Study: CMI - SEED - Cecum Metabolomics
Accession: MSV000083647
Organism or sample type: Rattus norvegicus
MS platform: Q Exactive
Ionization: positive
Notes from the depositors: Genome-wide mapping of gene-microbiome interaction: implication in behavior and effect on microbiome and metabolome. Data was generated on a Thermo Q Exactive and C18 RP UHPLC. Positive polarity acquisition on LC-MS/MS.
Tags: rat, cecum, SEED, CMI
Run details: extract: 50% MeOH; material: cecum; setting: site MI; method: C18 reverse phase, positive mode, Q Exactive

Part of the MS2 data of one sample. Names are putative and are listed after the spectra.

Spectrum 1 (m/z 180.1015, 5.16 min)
{"peaks": [[180.102, 100, "precursor"], [162.091, 6, "C10H12NO+"], [156.969, 2], [139.988, 2], [138.091, 15, "C8H12NO+"], [136.112, 4, "C9H14N+"], [121.101, 4, "C9H13+"], [121.088, 8, "C8H11N+•"], [120.081, 12, "C8H10N+"], [116.972, 8], [116.002, 2], [110.096, 3, "C7H12N+"], [97.991, 3], [56.965, 10]]}
Spectrum 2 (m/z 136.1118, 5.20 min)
{"peaks": [[136.112, 100, "precursor"], [121.088, 6, "C8H11N+•"], [109.065, 1], [108.089, 1], [107.085, 10, "C8H11+"], [95.085, 1, "C7H11+"], [94.073, 2], [93.070, 12, "C7H9+"], [91.054, 3, "C7H7+"], [81.070, 4, "C6H9+"], [79.054, 7, "C6H7+"], [70.942, 1], [67.054, 3, "C5H7+"], [55.055, 1, "C4H7+"]]}
Spectrum 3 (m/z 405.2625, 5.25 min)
{"peaks": [[405.263, 100, "precursor"], [369.243, 9, "C24H33O3+"], [317.050, 7], [273.109, 7], [191.107, 8, "C12H15O2+"], [175.112, 7, "C12H15O+"], [173.132, 6, "C13H17+"], [159.116, 9, "C12H15+"], [157.102, 7, "C12H13+"], [145.101, 7, "C11H13+"], [135.116, 7, "C10H15+"], [133.101, 7, "C10H13+"], [121.101, 8, "C9H13+"], [111.902, 6]]}

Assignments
1 (180.1015): The ion is C10H14NO2+.
2 (136.1118): The ion is C9H14N+.
3 (405.2625): The ion is C24H37O5+.
Chance of each structure for C24H36O5 [M+H]+: CC(CCC(=O)O)C1CCC2C3C(=O)CC4=CC(O)CC(O)C4(C)C3CCC12C: 0.05; COC(OC)=C(CO)C12OC1CC1C3CC=C4CC(O)CCC4(C)C3CCC12C: 0.05; CC(=O)OC1CCC2(C)C(=CC(C)(O)C3C2CCC2(C)C(OC(C)=O)CCC32)C1: 0.03; something else: 0.87
